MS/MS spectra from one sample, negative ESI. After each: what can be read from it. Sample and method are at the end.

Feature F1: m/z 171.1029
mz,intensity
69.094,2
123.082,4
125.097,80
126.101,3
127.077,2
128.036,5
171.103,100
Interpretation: Composition C9H15O3-; not identified further. Collision energy 27.5.
Peaks: 123.082 C8H11O- (loss of CH4O2); 125.097 C8H13O- (loss of CH2O2); 171.103 C9H15O3- (precursor)

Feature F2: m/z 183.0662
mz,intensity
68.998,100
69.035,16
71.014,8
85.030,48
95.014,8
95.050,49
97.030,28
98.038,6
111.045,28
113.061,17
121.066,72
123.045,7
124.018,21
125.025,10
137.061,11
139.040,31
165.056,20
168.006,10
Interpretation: Composition C9H11O4-; not identified further. Collision energy 27.5.
Peaks: 68.998 C3HO2-; 69.035 C4H5O-; 71.014 C3H3O2-; 85.030 C4H5O2- (loss of C5H6O2); 95.014 C5H3O2- (loss of C4H8O2); 95.050 C6H7O- (loss of C3H4O3); 97.030 C5H5O2- (loss of C4H6O2); 111.045 C6H7O2- (loss of C3H4O2); 113.061 C6H9O2- (loss of C3H2O2); 121.066 C8H9O- (loss of CH2O3); 123.045 C7H7O2- (loss of C2H4O2); 124.018 C6H4O3-•; 125.025 C6H5O3- (loss of C3H6O); 137.061 C8H9O2- (loss of CH2O2); 139.040 C7H7O3- (loss of C2H4O); 165.056 C9H9O3- (loss of H2O)

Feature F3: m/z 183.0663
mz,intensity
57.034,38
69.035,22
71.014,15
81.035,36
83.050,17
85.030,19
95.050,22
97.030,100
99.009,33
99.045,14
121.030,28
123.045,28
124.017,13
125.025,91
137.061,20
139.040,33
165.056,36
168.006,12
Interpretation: Composition C9H11O4-; not identified further. Collision energy 27.5.
Peaks: 57.034 C3H5O-; 69.035 C4H5O-; 71.014 C3H3O2-; 81.035 C5H5O-; 83.050 C5H7O-; 85.030 C4H5O2- (loss of C5H6O2); 95.050 C6H7O- (loss of C3H4O3); 97.030 C5H5O2- (loss of C4H6O2); 99.009 C4H3O3- (loss of C5H8O); 99.045 C5H7O2- (loss of C4H4O2); 121.030 C7H5O2- (loss of C2H6O2); 123.045 C7H7O2- (loss of C2H4O2); 124.017 C6H4O3-•; 125.025 C6H5O3- (loss of C3H6O); 137.061 C8H9O2- (loss of CH2O2); 139.040 C7H7O3- (loss of C2H4O); 165.056 C9H9O3- (loss of H2O)

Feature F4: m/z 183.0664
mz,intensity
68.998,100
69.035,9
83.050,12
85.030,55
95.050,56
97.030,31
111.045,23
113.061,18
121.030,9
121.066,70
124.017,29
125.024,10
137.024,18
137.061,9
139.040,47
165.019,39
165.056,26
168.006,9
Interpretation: Composition C9H11O4-; not identified further. Collision energy 27.5.
Peaks: 68.998 C3HO2-; 69.035 C4H5O-; 83.050 C5H7O-; 85.030 C4H5O2- (loss of C5H6O2); 95.050 C6H7O- (loss of C3H4O3); 97.030 C5H5O2- (loss of C4H6O2); 111.045 C6H7O2- (loss of C3H4O2); 113.061 C6H9O2- (loss of C3H2O2); 121.030 C7H5O2- (loss of C2H6O2); 121.066 C8H9O- (loss of CH2O3); 124.017 C6H4O3-•; 125.024 C6H5O3- (loss of C3H6O); 137.024 C7H5O3- (loss of C2H6O); 137.061 C8H9O2- (loss of CH2O2); 139.040 C7H7O3- (loss of C2H4O); 165.056 C9H9O3- (loss of H2O)

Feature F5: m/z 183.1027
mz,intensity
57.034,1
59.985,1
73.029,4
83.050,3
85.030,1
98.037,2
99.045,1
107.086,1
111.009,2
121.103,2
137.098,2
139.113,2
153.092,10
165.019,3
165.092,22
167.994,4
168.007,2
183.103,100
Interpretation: Composition C10H15O3-; not identified further. Collision energy 27.5.
Peaks: 57.034 C3H5O-; 73.029 C3H5O2-; 83.050 C5H7O-; 85.030 C4H5O2- (loss of C6H10O); 99.045 C5H7O2- (loss of C5H8O); 107.086 C8H11- (loss of C2H4O3); 111.009 C5H3O3- (loss of C5H12); 121.103 C9H13- (loss of CH2O3); 137.098 C9H13O- (loss of CH2O2); 139.113 C9H15O- (loss of CO2); 153.092 C9H13O2- (loss of CH2O); 165.092 C10H13O2- (loss of H2O); 183.103 C10H15O3- (precursor)

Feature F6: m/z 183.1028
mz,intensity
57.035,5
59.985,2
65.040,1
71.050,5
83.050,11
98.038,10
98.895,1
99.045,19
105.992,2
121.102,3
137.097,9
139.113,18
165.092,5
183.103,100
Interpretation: Composition C10H15O3-; not identified further. Collision energy 27.5.
Peaks: 57.035 C3H5O-; 65.040 C5H5-; 71.050 C4H7O-; 83.050 C5H7O-; 99.045 C5H7O2- (loss of C5H8O); 121.102 C9H13- (loss of CH2O3); 137.097 C9H13O- (loss of CH2O2); 139.113 C9H15O- (loss of CO2); 165.092 C10H13O2- (loss of H2O); 183.103 C10H15O3- (precursor)

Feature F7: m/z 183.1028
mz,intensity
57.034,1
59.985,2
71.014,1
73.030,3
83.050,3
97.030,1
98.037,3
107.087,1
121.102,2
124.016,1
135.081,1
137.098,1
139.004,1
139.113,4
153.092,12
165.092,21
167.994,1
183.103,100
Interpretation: Composition C10H15O3-; not identified further. Collision energy 27.5.
Peaks: 57.034 C3H5O-; 71.014 C3H3O2-; 73.030 C3H5O2-; 83.050 C5H7O-; 97.030 C5H5O2- (loss of C5H10O); 107.087 C8H11- (loss of C2H4O3); 121.102 C9H13- (loss of CH2O3); 135.081 C9H11O- (loss of CH4O2); 137.098 C9H13O- (loss of CH2O2); 139.113 C9H15O- (loss of CO2); 153.092 C9H13O2- (loss of CH2O); 165.092 C10H13O2- (loss of H2O); 183.103 C10H15O3- (precursor)

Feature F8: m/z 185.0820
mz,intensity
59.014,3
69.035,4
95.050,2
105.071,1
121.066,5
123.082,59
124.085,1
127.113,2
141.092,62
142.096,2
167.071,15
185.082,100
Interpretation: Composition C9H13O4-; not identified further. Collision energy 27.5.
Peaks: 59.014 C2H3O2-; 69.035 C4H5O-; 121.066 C8H9O- (loss of CH2O2 + H2O); 123.082 C8H11O- (loss of CH2O3); 141.092 C8H13O2- (loss of CO2); 167.071 C9H11O3- (loss of H2O); 185.082 C9H13O4- (precursor)

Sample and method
Source given for the study: Leonurus japonicus
Mass spectrometer: Q Exactive
Data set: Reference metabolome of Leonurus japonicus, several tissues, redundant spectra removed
